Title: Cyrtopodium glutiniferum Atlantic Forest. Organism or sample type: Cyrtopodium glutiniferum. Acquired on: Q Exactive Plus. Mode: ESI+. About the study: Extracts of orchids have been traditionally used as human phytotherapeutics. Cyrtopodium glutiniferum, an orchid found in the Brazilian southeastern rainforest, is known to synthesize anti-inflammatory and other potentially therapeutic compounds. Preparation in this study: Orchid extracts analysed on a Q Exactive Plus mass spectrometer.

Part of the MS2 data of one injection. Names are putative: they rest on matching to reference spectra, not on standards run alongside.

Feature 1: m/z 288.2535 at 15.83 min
strong (>30%): 183.1749 [C12H23O+] 288.2541 [C16H34NO3+ precursor]
medium (5-30%): 57.0708 [C4H9+] 67.0550 [C5H7+] 71.0499 [C4H7O+] 71.0863 [C5H11+] 81.0706 [C6H9+] 95.0862 [C7H11+] 109.1017 [C8H13+] 184.1783
Interpretation: Ion formula C16H34NO3+; adduct and structure open.

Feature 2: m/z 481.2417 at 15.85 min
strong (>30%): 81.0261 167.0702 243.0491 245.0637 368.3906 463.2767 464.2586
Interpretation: Unknown.

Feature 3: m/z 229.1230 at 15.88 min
strong (>30%): 105.0705 [C8H9+] 151.0758 [C9H11O2+] 229.1222 [C15H17O2+ precursor]
medium (5-30%): 88.0764 91.0549 [C7H7+] 98.0608 106.0738 137.0602 [C8H9O2+]
weak (<5%): 152.0795
Interpretation: Likely formula C15H16O2 ([M+H]+, ion C15H17O2+).
Chance of each structure for C15H16O2 [M+H]+: COc1cc(O)cc(CCc2ccccc2)c1 29% | none of these 71%

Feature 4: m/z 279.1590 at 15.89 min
strong (>30%): 149.0237 [C8H5O3+] 279.1574 [C16H23O4+ precursor]
medium (5-30%): 57.0709 [C4H9+] 67.0550 [C5H7+] 81.0705 [C6H9+] 93.0705 95.0862 [C7H11+] 109.1017 [C8H13+] 150.0273 168.0427
Interpretation: Formula C16H22O4, ion [M+H]+. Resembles Dibutyl phthalate (CCCCOC(=O)c1ccccc1C(=O)OCCCC) but not peak for peak; possibly an isomer.

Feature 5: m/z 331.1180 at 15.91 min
strong (>30%): 331.1183 [C18H19O6+ precursor]
medium (5-30%): 211.0759 [C14H11O2+] 225.0552 [C14H9O3+] 239.0705 257.0814 [C15H13O4+] 271.0975 [C16H15O4+] 273.0768 [C15H13O5+] 285.0764 [C16H13O5+] 288.1001 [C16H16O5+•] 317.1026 [C17H17O6+]
Interpretation: Ion formula C18H19O6+; adduct and structure open.

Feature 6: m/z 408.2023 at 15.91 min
strong (>30%): 105.0705 [C8H9+] 166.0867 [C9H12NO2+] 229.1229 [C15H17O2+]
medium (5-30%): 137.0600 [C8H9O2+] 151.0757 [C9H11O2+] 167.0907 230.1262
weak (<5%): 106.0737
Interpretation: Ion formula C21H30NO7+; adduct and structure open. Class: Stilbenes.

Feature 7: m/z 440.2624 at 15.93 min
strong (>30%): 440.2636 [C21H39NNaO7+ precursor]
medium (5-30%): 335.2206 [C18H32NaO4+] 378.2636 [C20H37NNaO4+] 422.2521
weak (<5%): 59.0501 [C3H7O+] 115.0759 [C6H11O2+] 336.2233 353.2305 379.2673 423.2557
Interpretation: Likely formula C21H39NO7 ([M+Na]+, ion C21H39NNaO7+).

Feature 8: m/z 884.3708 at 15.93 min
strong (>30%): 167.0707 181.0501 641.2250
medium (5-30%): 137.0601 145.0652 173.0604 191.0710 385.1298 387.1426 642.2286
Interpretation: No annotation.

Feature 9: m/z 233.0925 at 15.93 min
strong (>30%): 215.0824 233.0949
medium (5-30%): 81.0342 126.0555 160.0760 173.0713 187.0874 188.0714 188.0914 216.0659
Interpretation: No confident match or formula.

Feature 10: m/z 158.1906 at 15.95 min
strong (>30%): 57.0708 [C4H9+] 71.0863 [C5H11+] 72.0452 85.1019 [C6H13+] 158.1908 [C10H24N+ precursor]
medium (5-30%): 53.0031 84.0815 98.0607 112.0763 131.0860
Interpretation: Ion formula C10H24N+; adduct and structure open.

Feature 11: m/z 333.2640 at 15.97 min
strong (>30%): 67.0550 [C5H7+] 81.0706 [C6H9+] 95.0863 [C7H11+] 109.1019 [C8H13+] 279.2327 [C18H31O2+] 297.2435 [C18H33O3+]
medium (5-30%): 69.0707 [C5H9+] 93.0706 [C7H9+] 121.1018 [C9H13+] 280.2364
Interpretation: Likely formula C18H36O5 ([M+H]+, ion C18H37O5+).
Chance of each structure for C18H36O5 [M+H]+: CCCCCC(O)C(O)CC(O)CCCCCCCCC(=O)O (in silico) 5% | 9,10,13-trihydroxystearic acid, CCCCCC(O)CCC(O)C(O)CCCCCCCC(=O)O 4% | 9,12,13-trihydroxyoctadecanoic acid, CCCCCC(O)C(O)CCC(O)CCCCCCCC(=O)O (in silico) 3% | none of these 88%

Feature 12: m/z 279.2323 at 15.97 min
strong (>30%): 67.0551 [C5H7+] 81.0706 [C6H9+] 95.0863 [C7H11+] 109.1018 [C8H13+] 279.2325 [C18H31O2+ precursor]
medium (5-30%): 69.0707 [C5H9+] 93.0706 [C7H9+] 121.1017 [C9H13+] 149.0237 261.2219 [C18H29O+]
Interpretation: Ion formula C18H31O2+; adduct and structure open. Class: Fatty Acyls.
